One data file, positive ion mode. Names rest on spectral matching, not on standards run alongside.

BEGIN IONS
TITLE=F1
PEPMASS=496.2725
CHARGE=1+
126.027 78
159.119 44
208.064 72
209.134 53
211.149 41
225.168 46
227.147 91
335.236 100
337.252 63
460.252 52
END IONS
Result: The ion is C26H42NO6S+. (p = 0.98). RT 3.4 min.
Assigned peaks: 159.119 C9H19S+; 208.064 C7H14NO4S+; 225.168 C14H25S+; 227.147 C13H23OS+; 460.252 C26H38NO4S+ loss of 2 H2O

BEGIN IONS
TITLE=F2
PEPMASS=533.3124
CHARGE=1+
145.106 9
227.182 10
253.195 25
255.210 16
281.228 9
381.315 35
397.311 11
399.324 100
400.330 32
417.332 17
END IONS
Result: Level 2: C27H48O8S | [M+H]+ | C12CCC(C(C)CCCC(C)(O)COS(=O)(=O)O)C1(C)C(O)CC1C2C(O)CC2CC(O)CCC21C. RT 4.3 min.
Assigned peaks: 227.182 C14H27S+; 255.210 C19H27+; 381.315 C24H45OS+ loss of C3H4O7; 397.311 C24H45O2S+ loss of C3H4O6; 399.324 C24H47O2S+ loss of C3H2O6

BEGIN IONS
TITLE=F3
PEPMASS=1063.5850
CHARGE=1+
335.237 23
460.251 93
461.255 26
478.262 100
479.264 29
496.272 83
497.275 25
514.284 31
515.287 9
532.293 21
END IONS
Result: The ion is C52H91N2O16S2+. Likely class: Steroids and steroid derivatives. (p = 0.94). RT 3.4 min.

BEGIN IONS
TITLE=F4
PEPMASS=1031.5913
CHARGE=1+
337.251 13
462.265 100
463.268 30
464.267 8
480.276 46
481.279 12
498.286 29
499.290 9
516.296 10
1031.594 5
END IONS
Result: The ion is C52H91N2O14S2+. Likely class: Steroids and steroid derivatives. (p = 1.00). RT 3.7 min.
Candidates for C26H45NO7S [2M+H]+, with the chance of each: Taurocholic acid, CC(CCC(=O)NCCS(=O)(=O)O)C1CCC2C3C(O)CC4CC(O)CCC4(C)C3CC(O)C12C (0.30); CC1CC(O)CC2CC(O)C3C(CC(O)C4(C)C(C(C)CCC(=O)NCCS(=O)(=O)O)CCC34)C12 (0.03); other (0.67)

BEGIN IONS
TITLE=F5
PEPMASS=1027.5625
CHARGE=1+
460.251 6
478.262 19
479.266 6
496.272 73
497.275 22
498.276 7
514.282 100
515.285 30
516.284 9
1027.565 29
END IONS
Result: The ion is C52H87N2O14S2+. (p = 0.99). RT 3.5 min.

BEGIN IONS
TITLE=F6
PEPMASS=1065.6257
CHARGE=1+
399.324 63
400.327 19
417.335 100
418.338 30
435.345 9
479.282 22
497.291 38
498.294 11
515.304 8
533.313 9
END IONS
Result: The ion is C54H97O16S2+. Likely class: Steroids and steroid derivatives. (p = 1.00). RT 4.5 min.
Candidates for C27H48O8S [2M+H]+, with the chance of each: 5b-Cyprinol sulfate, CC(CCCC(CO)COS(=O)(=O)O)C1CCC2C3C(O)CC4CC(O)CCC4(C)C3CC(O)C12C (0.24); CC(CCCC(CO)COS(=O)(=O)O)C1CCC2C3C(O)CC4CC(O)CCC4(C)C3C(O)CC12C (0.07); CC(CCCC(C)(O)COS(=O)(=O)O)C1CCC2C3C(O)CC4CC(O)CCC4(C)C3CC(O)C12C (0.03); other (0.66)

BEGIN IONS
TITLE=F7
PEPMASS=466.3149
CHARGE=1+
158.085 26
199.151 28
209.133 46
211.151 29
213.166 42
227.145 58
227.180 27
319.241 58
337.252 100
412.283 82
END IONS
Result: [M+H]+ of C26H43NO6. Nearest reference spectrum glycocholic acid, CC(CCC(=O)NCC(=O)O)C1CCC2C3C(O)CC4CC(O)CCC4(C)C3CC(O)C12C; the fit is partial, so an isomer is as likely. RT 4.6 min.
Assigned peaks: 209.133 C16H17+; 227.145 C16H19O+; 227.180 C17H23+; 319.241 C24H31+ loss of C2H13NO6; 337.252 C24H33O+ loss of C2H11NO5; 412.283 C26H38NO3+ loss of 3 H2O

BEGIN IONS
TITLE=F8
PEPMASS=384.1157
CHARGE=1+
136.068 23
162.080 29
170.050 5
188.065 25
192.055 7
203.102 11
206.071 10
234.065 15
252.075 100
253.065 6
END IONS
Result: Formula C14H17N5O8, ion [M+H]+. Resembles S-N6-succinyladenosine (C(C(=O)O)C(Nc1ncnc2c1ncn2C1OC(CO)C(O)C1O)C(=O)O) but not peak for peak; possibly an isomer. RT 0.8 min.
Assigned peaks: 206.071 C13H8N3+ loss of CH10N2O8; 252.075 C9H10N5O4+ loss of C5H8O4

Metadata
Source given for the study: animalia
Acquired on: maXis
Preparation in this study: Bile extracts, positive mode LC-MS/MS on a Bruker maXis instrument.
Material: bile
Method: positive mode LC-MS/MS, maXis
Study: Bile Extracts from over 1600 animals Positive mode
